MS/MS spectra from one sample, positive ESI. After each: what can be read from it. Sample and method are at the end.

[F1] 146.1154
[146.1156,6] C7H16NO2+ precursor
[138.0516,2]
[120.0781,3]
[113.0250,3]
[101.1127,4]
[100.1099,100] C6H14N+ (loss of CH2O2)
[98.0951,3]
[91.0530,3]
[85.0869,50]
[84.0789,30] C5H10N+ (loss of C2H6O2)
[84.0424,2]
[80.0475,2]
[70.0641,11] C4H8N+ (loss of C3H8O2)
Result: Composition C7H16NO2+; not identified further. Likely class: Carboxylic acids and derivatives. Estimated probability 1.00. Retention 0.3 min.

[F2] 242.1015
[224.0900,100] C11H14NO4+ (loss of H2O)
[206.0800,46] C11H12NO3+ (loss of 2 H2O)
[198.1112,15] C10H16NO3+ (loss of CO2)
[194.0788,9] C10H12NO3+ (loss of CH4O2)
[178.0839,25] C10H12NO2+ (loss of CH2O2 + H2O)
[177.0525,16] C10H9O3+ (loss of CH7NO2)
[164.0690,49] C9H10NO2+ (loss of C2H6O3)
[163.0903,9]
[162.0889,51] C10H12NO+ (loss of CH4O4)
[162.0517,28]
[156.0734,11]
[152.0685,18] C8H10NO2+ (loss of C3H6O3)
[136.0733,12] C8H10NO+ (loss of C3H6O4)
[134.0942,18] C9H12N+ (loss of C2H4O5)
[126.0534,18] C6H8NO2+ (loss of C5H8O3)
[125.0221,25] C6H5O3+ (loss of C5H11NO2)
[124.0374,83] C6H6NO2+ (loss of C5H10O3)
[101.0575,11] C5H9O2+ (loss of C6H7NO3)
[97.0274,12] C5H5O2+ (loss of C6H11NO3)
[96.0406,9]
[84.0795,12] C5H10N+ (loss of C6H6O5)
[70.0644,9] C4H8N+ (loss of C7H8O5)
Result: Likely formula C11H15NO5 ([M+H]+, ion C11H16NO5+). Estimated probability 0.82. Retention 0.4 min.
Candidates for C11H15NO5 [M+H]+, with the chance of each: O=C(O)CCCCNC=C1C(=O)CCOC1=O (in silico), p=0.14; not listed, p=0.86

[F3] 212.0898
[210.1111,12]
[198.0741,34] C9H12NO4+ (loss of CH2)
[182.0915,11]
[170.0768,14]
[168.1127,9]
[167.0804,11]
[166.0846,10] C9H12NO2+ (loss of CH2O2)
[165.0643,8]
[164.0671,14]
[152.0662,8]
[138.0988,10]
[137.0463,9]
[134.0557,13]
[126.0529,14] C6H8NO2+ (loss of C4H6O2)
[124.0738,9] C7H10NO+ (loss of C3H4O3)
[121.0746,9]
[112.0376,100] C5H6NO2+ (loss of C5H8O2)
[110.0582,75] C6H8NO+ (loss of C4H6O3)
[101.0596,11] C5H9O2+ (loss of C5H5NO2)
[91.0537,11] C7H7+ (loss of C3H7NO4)
[87.0420,12] C4H7O2+ (loss of C6H7NO2)
[70.0638,10] C4H8N+ (loss of C6H6O4)
Result: Composition C10H14NO4+; not identified further. Estimated probability 0.91. Retention 0.4 min.

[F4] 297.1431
[297.1415,75] C14H21N2O5+ precursor
[255.1305,16] C12H19N2O4+ (loss of C2H2O)
[253.1538,7] C13H21N2O3+ (loss of CO2)
[210.1092,15] C11H16NO3+ (loss of C3H5NO2)
[209.1258,5] C11H17N2O2+ (loss of C3H4O3)
[197.0358,3]
[196.0974,3]
[193.0352,4]
[192.0279,9]
[175.0361,5]
[154.0835,7] C8H12NO2+ (loss of C6H9NO3)
[137.0566,4]
[136.0733,4]
[130.0842,28] C6H12NO2+ (loss of C8H9NO3)
[127.0566,3]
[126.0894,13] C7H12NO+ (loss of C7H9NO4)
[126.0527,100] C6H8NO2+ (loss of C8H13NO3)
[110.0932,6]
[110.0722,5]
[87.0425,4]
[85.0622,4]
[84.0793,38] C5H10N+
Result: Ion formula probably C14H21N2O5+. Estimated probability 0.65. Retention 0.7 min.
Candidates for C14H20N2O5 [M+H]+, with the chance of each: CC(=O)NC(CCCCn1cc(O)c(=O)cc1C)C(=O)O (in silico), p=0.12; CC(=O)NC(CCCCn1ccc(=O)c(O)c1C)C(=O)O (in silico), p=0.03; not listed, p=0.85

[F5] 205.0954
[188.0682,14] C11H10NO2+ (loss of NH3)
[170.0578,20] C11H8NO+ (loss of H2O + NH3)
[160.0732,3]
[159.0895,13] C10H11N2+ tryptophan immonium
[155.0581,3]
[147.0605,9]
[146.0579,94] C9H8NO+ (loss of C2H5NO)
[145.0789,3]
[144.0782,41] C10H10N+ (loss of CH3NO2)
[144.0448,2]
[143.0704,38]
[142.0631,23] C10H8N+ (loss of CH5NO2)
[132.0788,27] C9H10N+ from *Cc1c[nH]c2ccccc12
[131.0705,3]
[130.0629,16] C9H8N+ indolylmethyl (quinolinium)
[119.0672,8]
[118.0631,100] C8H8N+ from *c1c[nH]c2ccccc12
[117.0558,15]
[116.0577,2]
[115.0518,17] C9H7+ (loss of C2H6N2O2)
[103.0523,3]
[91.0522,7] C7H7+ (loss of C4H6N2O2)
Result: Level 2: Tryptophan | C11H12N2O2 | [M+H]+ | c1ccc2[nH]cc(CC(N)C(=O)O)c2c1 No standard was run, so an isomer is possible. Class: Organoheterocyclic compounds > Indoles and derivatives. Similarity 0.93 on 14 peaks. Retention 0.9 min.

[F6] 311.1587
[311.1571,100] C15H23N2O5+ precursor
[269.1478,12] C13H21N2O4+ (loss of C2H2O)
[267.1696,7] C14H23N2O3+ (loss of CO2)
[265.1546,5]
[224.1266,14] C12H18NO3+ (loss of C3H5NO2)
[201.0578,5]
[193.0952,5] C10H13N2O2+ (loss of C5H10O3)
[192.1011,5] C11H14NO2+ (loss of C4H9NO3)
[180.0986,6] C10H14NO2+ (loss of C5H9NO3)
[178.0804,8]
[164.1055,4] C10H14NO+ (loss of C5H9NO4)
[154.0842,9] C8H12NO2+ (loss of C7H11NO3)
[141.0699,6]
[140.0690,77] C7H10NO2+ (loss of C8H13NO3)
[130.0837,22] C6H12NO2+ (loss of C9H11NO3)
[128.1036,4]
[126.0895,8] C7H12NO+ (loss of C8H11NO4)
[125.0455,10]
[121.0266,5] C7H5O2+ (loss of C8H18N2O3)
[110.0944,7] C7H12N+
[85.0638,4] C5H9O+
[84.0785,24] C5H10N+
Result: Likely formula C15H22N2O5 ([M+H]+, ion C15H23N2O5+). Likely class: Carboxylic acids and derivatives. Estimated probability 0.91. Retention 1.0 min.
Candidates for C15H22N2O5 [M+H]+, with the chance of each: COc1cn(CCCCC(NC(C)=O)C(=O)O)c(C)cc1=O (in silico), p=0.07; CCc1c(O)c(=O)ccn1CCCCC(NC(C)=O)C(=O)O (in silico), p=0.03; not listed, p=0.90

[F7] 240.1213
[240.1209,33] C12H18NO4+ precursor
[192.0678,3]
[152.0664,4]
[141.0733,4]
[140.0688,100] C7H10NO2+ (loss of C5H8O2)
[126.0475,6]
[125.0459,45]
[120.0816,3]
[112.0744,3]
[101.0607,4]
[96.0421,3]
Result: Likely formula C12H17NO4 ([M+H]+, ion C12H18NO4+). Estimated probability 0.96. Retention 1.1 min.

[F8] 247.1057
[245.1170,3]
[189.0522,3]
[188.0692,5] C11H10NO2+ (loss of C2H5NO)
[184.0730,6] C12H10NO+ (loss of CH5NO2)
[183.0968,4]
[183.0669,3]
[177.0563,3]
[174.0889,5] C11H12NO+ (loss of C2H3NO2)
[170.0574,12] C11H8NO+ (loss of C2H7NO2)
[160.0731,6] C10H10NO+ (loss of C3H5NO2)
[158.0917,3]
[158.0580,3]
[157.0846,7]
[156.0785,100] C11H10N+ (loss of C2H5NO3)
[156.0499,3]
[155.0700,5] C8H11O3+ (loss of C5H4N2)
[144.0788,14] C10H10N+ (loss of C3H5NO3)
[143.0723,5]
[132.0812,3]
[130.0643,9] C9H8N+ (loss of C4H7NO3)
[129.0677,31] C10H9+ (loss of C3H6N2O3)
[84.9592,3]
Result: Likely formula C13H14N2O3 ([M+H]+, ion C13H15N2O3+). Estimated probability 0.97. Retention 1.3 min.
Candidates for C13H14N2O3 [M+H]+, with the chance of each: O=C(O)C1Cc2c([nH]c3ccccc23)C(CO)N1, p=0.38; 3-(2-acetyl-1H-indol-3-yl)-2-aminopropanoic acid, CC(=O)c1[nH]c2ccccc2c1CC(N)C(=O)O, p=0.04; 3-(3-acetylindol-3-yl)-2-aminopropanoic acid, CC(=O)C1(CC(N)C(=O)O)C=Nc2ccccc21, p=0.03; not listed, p=0.55

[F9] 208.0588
[163.0555,7]
[162.0529,100] C9H8NO2+ (loss of CH2O2)
[148.0380,5] C8H6NO2+ (loss of C2H4O2)
[145.0444,3]
[144.0422,44] C9H6NO+ (loss of CH2O2 + H2O)
[135.0636,3]
[134.0578,15] C8H8NO+ (loss of C2H2O3)
[116.0473,17] C8H6N+ (loss of C2H4O4)
[107.0445,3]
[89.0367,2]
Result: Likely formula C10H9NO4 ([M+H]+, ion C10H10NO4+). Likely class: Indoles and derivatives. Estimated probability 1.00. Retention 1.4 min.
Candidates for C10H9NO4 [M+H]+, with the chance of each: 2-(7-hydroxy-2-oxo-1,3-dihydroindol-3-yl)acetic acid, O=C(O)CC1C(=O)Nc2c(O)cccc21, p=0.14; 2-(6-hydroxy-2-oxo-1,3-dihydroindol-3-yl)acetic acid, O=C(O)CC1C(=O)Nc2cc(O)ccc21, p=0.05; 2-(5-hydroxy-2-oxo-1,3-dihydroindol-3-yl)acetic acid, O=C(O)CC1C(=O)Nc2ccc(O)cc21 (in silico), p=0.03; not listed, p=0.78

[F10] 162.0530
[162.0526,29] C9H8NO2+ precursor
[145.0508,5]
[144.0422,73] C9H6NO+ (loss of H2O)
[143.0348,4]
[134.0562,11]
[133.0508,6]
[117.0518,10]
[117.0307,4]
[116.0473,100] C8H6N+ (loss of CH2O2)
[107.0476,11] C7H7O+ (loss of C2HNO)
[106.0628,5] C7H8N+ (loss of C2O2)
[91.0534,7] C7H7+ (loss of C2HNO2)
[90.0350,7]
[89.0368,31] C7H5+ (loss of C2H3NO2)
[77.0348,3]
Result: Likely formula C9H7NO2 ([M+H]+, ion C9H8NO2+). Likely class: Quinolines and derivatives. Estimated probability 1.00. Retention 1.5 min.
Candidates for C9H7NO2 [M+H]+, with the chance of each: 2,8-Quinolinediol, O=c1ccc2cccc(O)c2[nH]1, p=0.14; quinoline-2,6-diol, Oc1ccc2nc(O)ccc2c1, p=0.04; Quinoline-4,8-diol, Oc1ccnc2c(O)cccc12, p=0.04; not listed, p=0.78

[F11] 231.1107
[229.0833,14]
[214.0806,6]
[214.0594,9]
[213.0525,17]
[188.0661,5]
[175.0378,17]
[173.0584,5]
[168.0788,30] C12H10N+ (loss of CH5NO2)
[159.0980,10]
[159.0423,5]
[158.0941,100] C11H12N+ (loss of C2H3NO2)
[157.0872,12]
[156.0790,14] C11H10N+ (loss of C2H5NO2)
[154.0628,13] C11H8N+ (loss of C2H7NO2)
[147.0398,7]
[146.0577,15] C9H8NO+ (loss of C4H7NO)
[145.0640,8]
[144.0777,20]
[143.0713,38]
[130.0651,33] C9H8N+ (loss of C4H7NO2)
[129.0673,6]
[118.0654,6]
Result: Level 3: C13H14N2O2 | [M+H]+ | Tetrahydroharman-3-carboxylic acid or isomer | CC1NC(C(=O)O)Cc2c1[nH]c1ccccc21. Belongs to Alkaloids and derivatives > Harmala alkaloids. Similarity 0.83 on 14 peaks. Retention 1.8 min.

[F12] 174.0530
[161.0445,6]
[147.0593,6]
[146.0583,43] C9H8NO+ (loss of CO)
[133.0531,8]
[132.0440,32] C8H6NO+ (loss of C2H2O)
[130.0625,15] C9H8N+ (loss of CO2)
[129.0498,19]
[128.0476,100] C9H6N+ (loss of CH2O2)
[118.0627,8] C8H8N+ (loss of C2O2)
[117.0542,8]
[116.0116,6]
[104.0478,11] C7H6N+ (loss of C3H2O2)
[91.0518,8]
[90.9762,6]
[88.0107,5]
Result: Composition C10H8NO2+; not identified further. Likely class: Indoles and derivatives. Estimated probability 1.00. Retention 2.5 min.
Candidates for C10H9NO3 [M+H-H2O]+, with the chance of each: (2-oxo-2,3-dihydro-1H-indol-3-yl)acetic acid, O=C(O)CC1C(O)=Nc2ccccc21, p=0.30; not listed, p=0.70

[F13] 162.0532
[162.0530,58] C9H8NO2+ precursor
[145.0456,6]
[144.0425,87] C9H6NO+ (loss of H2O)
[117.0505,5]
[116.0476,100] C8H6N+ (loss of CH2O2)
[89.0369,21] C7H5+ (loss of C2H3NO2)
Result: Composition C9H8NO2+; not identified further. Estimated probability 1.00. Retention 2.5 min.

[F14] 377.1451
[377.1442,35] C17H21N4O6+ precursor
[359.1336,5] C17H19N4O5+ (loss of H2O)
[244.0885,16]
[243.0862,100] C12H11N4O2+ (loss of C5H10O4)
[217.0874,2]
[216.0776,5]
[200.0794,8] C11H10N3O+ (loss of C6H11NO5)
[199.0697,2]
[198.0653,12]
[173.0876,3]
[172.0843,15] C10H10N3+
[120.0788,2]
Result: [M+H]+ of C17H20N4O6. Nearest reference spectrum Riboflavin, Cc1cc2nc3c(=O)[nH]c(=O)nc-3n(CC(O)C(O)C(O)CO)c2cc1C; the fit is partial, so an isomer is as likely. Compound class: Organoheterocyclic compounds > Pteridines and derivatives. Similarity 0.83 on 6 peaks. Retention 2.8 min.

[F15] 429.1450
[427.2393,15]
[332.1709,21]
[331.1672,100] C15H27N2O4S+ (loss of H3PO4)
[262.1317,9]
[261.1248,47] C11H21N2O3S+ (loss of C4H9O5P)
[243.1139,11]
[229.0940,8]
[215.1362,8] C10H19N2O3+
[184.0955,20] C9H14NO3+
[183.1461,10] C10H19N2O+
[175.0509,13]
[166.0853,8] C9H12NO2+
[159.0566,31]
[156.0762,12] C4H15NO3P+
[142.0838,24] C7H12NO2+
[124.0798,9]
[120.0790,11] C8H10N+
[117.0695,8] C9H9+
[114.0363,8] C5H8NS+
[110.0689,14]
[95.0590,8] C5H7N2+
[84.0795,10] C5H10N+
Result: Likely formula C15H29N2O8PS ([M+H]+, ion C15H30N2O8PS+). Likely class: Carboxylic acids and derivatives. Estimated probability 0.91. Retention 3.2 min.
Candidates for C15H29N2O8PS [M+H]+, with the chance of each: butanoyl-4'-phosphopantetheine, CCCC(=O)SCCNC(=O)CCNC(=O)C(O)C(C)(C)COP(=O)(O)O, p=0.47; not listed, p=0.53

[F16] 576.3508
[576.3516,20]
[461.2873,17]
[439.2888,6]
[433.2900,5]
[327.2101,11]
[326.2073,41]
[324.2254,5] C17H30N3O3+
[252.1525,12]
[251.1490,77]
[229.1527,13] C11H21N2O3+
[224.1574,15]
[223.1542,100] C11H19N4O+
[212.1444,12]
[211.1425,79] C11H19N2O2+
[206.1267,8] C11H16N3O+
[184.1494,7]
[183.1472,64] C10H19N2O+
[178.1330,17] C10H16N3+
[138.0652,9] C6H8N3O+
[116.0690,16] C5H10NO2+
[110.0691,44] C5H8N3+
[86.0943,5] C5H12N+
Result: Likely formula C28H45N7O6 ([M+H]+, ion C28H46N7O6+). Likely class: Polypeptides. Estimated probability 0.97. Retention 3.2 min.
Candidates for C28H45N7O6 [M+H]+, with the chance of each: CC(C)CC(NC(=O)C1CCCN1C(=O)C(CC(C)C)NC(=O)C(N)Cc1cnc[nH]1)C(=O)N1CCCC1C(=O)O, p=0.30; CC(C)CC(N)C(=O)NC(Cc1cnc[nH]1)C(=O)N1CCCC1C(=O)NC(CC(C)C)C(=O)N1CCCC1C(=O)O (in silico), p=0.04; not listed, p=0.66

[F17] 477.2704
[475.3194,5]
[462.2593,7]
[416.2518,5] C23H34N3O4+ (loss of CH3NO2)
[295.0958,5]
[264.1429,6]
[263.1368,35] C14H19N2O3+
[217.1292,5]
[216.1396,5]
[215.1379,23] C10H19N2O3+
[188.1463,9]
[187.1424,100] C9H19N2O2+
[180.1056,8]
[156.0744,4] C6H10N3O2+
[143.1174,6] C7H15N2O+
[142.1221,6] C8H16NO+
[136.0756,6] C8H10NO+
[130.0629,6] C9H8N+
[121.0821,6]
[120.0790,56] C8H10N+
[116.0698,28] C5H10NO2+
[114.0548,5] C5H8NO2+
[85.0625,5]
Result: Likely formula C24H36N4O6 ([M+H]+, ion C24H37N4O6+). Likely class: Polypeptides. Estimated probability 0.93. Retention 3.4 min.
Candidates for C24H36N4O6 [M+H]+, with the chance of each: CCC(C)C(NC(=O)C(N)C(C)O)C(=O)NC(Cc1ccccc1)C(=O)N1CCCC1C(=O)O (in silico), p=0.13; CC(C)CC(NC(=O)C(N)C(C)O)C(=O)NC(Cc1ccccc1)C(=O)N1CCCC1C(=O)O (in silico), p=0.08; not listed, p=0.79

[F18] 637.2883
[620.2797,20]
[619.2749,46] C33H39N4O8+ (loss of H2O)
[593.2942,8] C32H41N4O7+ (loss of CO2)
[480.2078,10]
[479.2022,21]
[478.1970,43] C31H28NO4+ (loss of C2H13N3O5)
[453.2206,28]
[452.2177,100] C30H30NO3+ (loss of C3H11N3O6)
[340.1369,9]
[339.1333,43]
[338.1245,19] C22H16N3O+
[337.1174,28]
[313.1524,20] C18H21N2O3+
[313.1177,13]
[312.1431,22]
[311.1378,68]
[307.1638,9]
[297.1211,9] C17H17N2O3+
[287.1374,10] C16H19N2O3+
[166.0843,36] C9H12NO2+
[164.0687,16] C9H10NO2+
[140.0689,10] C7H10NO2+
Result: Likely formula C33H40N4O9 ([M+H]+, ion C33H41N4O9+). Estimated probability 0.94. Retention 3.5 min.
Candidates for C33H40N4O9 [M+H]+, with the chance of each: CC1=C(CCC(=O)O)C(=Cc2[nH]c(CC3NC(=O)C(C(O)CO)=C3C)c(C)c2CCC(=O)O)N=C1C=C1NC(=O)C(C)=C1CCO (in silico), p=0.06; Cc1c(C=O)[nH]c(Cc2[nH]c3c(c2C)C(=O)C(C(=O)O)C3c2[nH]c(CC3NC(=O)C(CO)C3C)c(C)c2CCC(=O)O)c1CCO (in silico), p=0.04; not listed, p=0.90

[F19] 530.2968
[450.2974,2]
[302.1480,5] C16H20N3O3+
[284.1385,6]
[274.1520,4]
[230.1557,13]
[229.1530,100] C11H21N2O3+
[217.1304,4]
[183.1468,4]
[156.0826,4]
[155.0795,51] C7H11N2O2+
[128.0876,3]
[127.0844,33] C6H11N2O+
[120.0782,7] C8H10N+
[70.0637,11] C4H8N+
Result: Likely formula C27H39N5O6 ([M+H]+, ion C27H40N5O6+). Likely class: Polypeptides. Estimated probability 1.00. Retention 3.7 min.
Candidates for C27H39N5O6 [M+H]+, with the chance of each: CCC(C)C(NC(=O)C1CCCN1C(=O)C(Cc1ccccc1)NC(=O)C1CCCN1C(=O)CN)C(=O)O, p=0.49; CC(C)CC(NC(=O)C1CCCN1C(=O)C(Cc1ccccc1)NC(=O)C1CCCN1C(=O)CN)C(=O)O, p=0.21; not listed, p=0.30

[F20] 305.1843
[305.1835,3] C17H25N2O3+ precursor
[246.1631,3]
[245.1622,22] C15H21N2O+ (loss of C2H4O2)
[200.1434,3]
[181.1031,8]
[180.1003,100] C10H14NO2+ (loss of C7H11NO)
[166.0846,23] C9H12NO2+ (loss of C8H13NO)
[162.0910,10] C10H12NO+ (loss of C7H13NO2)
[139.0950,3]
[138.0891,24] C8H12NO+ (loss of C9H13NO2)
[134.0972,3]
[133.1011,3]
[131.0841,4] C10H11+ (loss of C7H14N2O3)
[130.0633,3]
[124.0744,18] C7H10NO+ (loss of C10H15NO2)
[121.0851,10] C5H13O3+ (loss of C12H12N2)
[120.0769,9]
[110.0702,3]
[110.0567,2]
[108.0795,12] C7H10N+ (loss of C10H15NO3)
[95.0831,5]
[84.0805,3]
Result: Composition C17H25N2O3+; not identified further. Estimated probability 0.98. Retention 3.7 min.

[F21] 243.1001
[149.0575,6]
[137.0623,4]
[134.0664,7]
[133.0621,100] C9H9O+ (loss of C6H6O2)
[131.0456,8]
[123.0425,47] C7H7O2+ (loss of C8H8O)
[115.0519,6] C9H7+ (loss of C6H8O3)
[110.0680,7]
[107.0476,44] C7H7O+ hydroxybenzyl
[105.0683,61] C8H9+ (loss of C7H6O3)
[103.0519,17] C8H7+ (loss of C7H8O3)
[95.0474,9] C6H7O+ from *c1ccc(O)cc1
Result: Putatively Equol (C15H14O3, [M+H]+): c12cc(O)ccc1CC(c1ccc(O)cc1)CO2. Belongs to Phenylpropanoids and polyketides > Isoflavonoids. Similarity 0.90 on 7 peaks. Retention 4.4 min.

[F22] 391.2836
[356.2649,25]
[355.2618,100] C24H35O2+ (loss of 2 H2O)
[337.2516,16] C24H33O+ (loss of 3 H2O)
[254.2007,11]
[213.1618,17] C16H21+ (loss of C8H18O4)
[199.1461,22] C15H19+ (loss of C9H20O4)
[195.1360,15] C12H19O2+ (loss of C12H20O2)
[185.1312,14] C14H17+
[177.1253,12] C12H17O+
[175.1465,13] C13H19+
[173.1305,25] C13H17+
[161.1307,36] C12H17+
[159.1151,58] C12H15+
[149.1306,17] C11H17+
[147.1149,34] C11H15+
[145.0993,21] C11H13+
[135.1151,25] C10H15+
[133.0994,22] C10H13+
[121.0993,13] C9H13+
[119.0838,12] C9H11+
[109.0994,11] C8H13+
[105.0682,12] C8H9+
Result: Likely formula C24H38O4 ([M+H]+, ion C24H39O4+). Likely class: Steroids and steroid derivatives. Estimated probability 0.81. Retention 4.8 min.
Candidates, with the chance of each: CC(CCC(=O)O)C1CCC2C3CC(=O)C4CC(O)CCC4(C)C3CCC12C as [M+H]+, p=0.16; 3beta,7beta-Dihydroxychol-5-en-24-oic Acid, CC(CCC(=O)O)C1CCC2C3C(O)C=C4CC(O)CCC4(C)C3CCC12C as [M+H]+, p=0.06; Muricholic acid, CC(CCC(=O)O)C1CCC2C3C(O)C(O)C4CC(O)CCC4(C)C3CCC12C as [M+H-H2O]+, p=0.04; 12alpha-hydroxy-3-oxo-5beta-cholan-24-oate, CC(CCC(=O)O)C1CCC2C3CCC4CC(=O)CCC4(C)C3CC(O)C12C as [M+H]+, p=0.04; not listed, p=0.70

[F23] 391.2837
[356.2650,23]
[355.2614,100] C24H35O2+ (loss of 2 H2O)
[337.2510,45] C24H33O+ (loss of 3 H2O)
[319.2413,12] C24H31+ (loss of H8O4)
[213.1611,20] C16H21+ (loss of C8H18O4)
[199.1469,17] C15H19+ (loss of C9H20O4)
[195.1360,13] C12H19O2+ (loss of C12H20O2)
[185.1305,14] C14H17+
[177.1256,20] C12H17O+
[175.1465,12] C13H19+
[173.1310,25] C13H17+
[161.1302,35] C12H17+
[159.1150,61] C12H15+
[149.1303,14] C11H17+
[147.1152,38] C11H15+
[145.0990,24] C11H13+
[135.1147,24] C10H15+
[133.0994,25] C10H13+
[121.0989,21] C9H13+
[119.0836,19] C9H11+
[107.0837,16] C8H11+
[105.0683,13] C8H9+
Result: Likely formula C24H38O4 ([M+H]+, ion C24H39O4+). Likely class: Steroids and steroid derivatives. Estimated probability 0.81. Retention 4.8 min.
Candidates, with the chance of each: CC(CCC(=O)O)C1CCC2C3CC(=O)C4CC(O)CCC4(C)C3CCC12C as [M+H]+, p=0.16; 3beta,7beta-Dihydroxychol-5-en-24-oic Acid, CC(CCC(=O)O)C1CCC2C3C(O)C=C4CC(O)CCC4(C)C3CCC12C as [M+H]+, p=0.06; Muricholic acid, CC(CCC(=O)O)C1CCC2C3C(O)C(O)C4CC(O)CCC4(C)C3CCC12C as [M+H-H2O]+, p=0.04; 12alpha-hydroxy-3-oxo-5beta-cholan-24-oate, CC(CCC(=O)O)C1CCC2C3CCC4CC(=O)CCC4(C)C3CC(O)C12C as [M+H]+, p=0.04; not listed, p=0.70

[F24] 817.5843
[391.2831,5] C24H39O4+
[374.2762,17]
[373.2728,64] C24H37O3+
[357.2687,3]
[356.2656,27]
[355.2621,100] C24H35O2+
[343.2615,3]
[338.2551,4]
[337.2516,14] C24H33O+
[319.2418,3]
[207.1363,2]
[161.1311,3]
[159.1149,5] C12H15+
Result: Composition C48H81O10+; not identified further. Likely class: Steroids and steroid derivatives. Estimated probability 1.00. Retention 4.8 min.
Candidates for C24H40O5 [2M+H]+, with the chance of each: cholic acid, CC(CCC(=O)O)C1CCC2C3C(O)CC4CC(O)CCC4(C)C3CC(O)C12C, p=0.30; not listed, p=0.70

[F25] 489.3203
[425.3022,51] C28H41O3+ (loss of CH2O2 + H2O)
[407.2916,41] C28H39O2+ (loss of CH6O4)
[233.1519,31] C15H21O2+
[215.1419,27] C15H19O+
[205.1561,40] C14H21O+
[199.1462,35] C15H19+
[191.1413,100] C13H19O+
[189.1263,27] C13H17O+
[187.1473,62] C14H19+
[185.1306,40] C14H17+
[175.1464,48] C13H19+
[173.1310,96] C13H17+
[161.1311,67] C12H17+
[159.1149,67] C12H15+
[149.1303,50] C11H17+
[147.1150,44] C11H15+
[145.0987,50] C11H13+
[135.1140,27] C10H15+
[133.0992,27] C10H13+
[121.1002,33] C9H13+
[119.0834,29] C9H11+
[107.0841,29] C8H11+
Result: Likely formula C29H44O6 ([M+H]+, ion C29H45O6+). Estimated probability 0.91. Retention 4.9 min.
Candidates for C29H44O6 [M+H]+, with the chance of each: CC1(C)CCC2(C(=O)O)CCC3=C(CCC4C3(C)CCC3C4(C)CC(O)C(O)C3(C)C(=O)O)C2C1, p=0.16; not listed, p=0.84

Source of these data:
Sample origin: Mus musculus
Acquired on: maXis
Sample metadata: method: C18 reverse phase, positive ESI, Bruker maXis Impact; treatment: Salmonella infection; extract: 50% methanol; sex: female; time: day 10; health: healthy; material: feces
Project: SEED - Mouse Fecal Samples
Tags: mouse, fecal, CMI, SEED
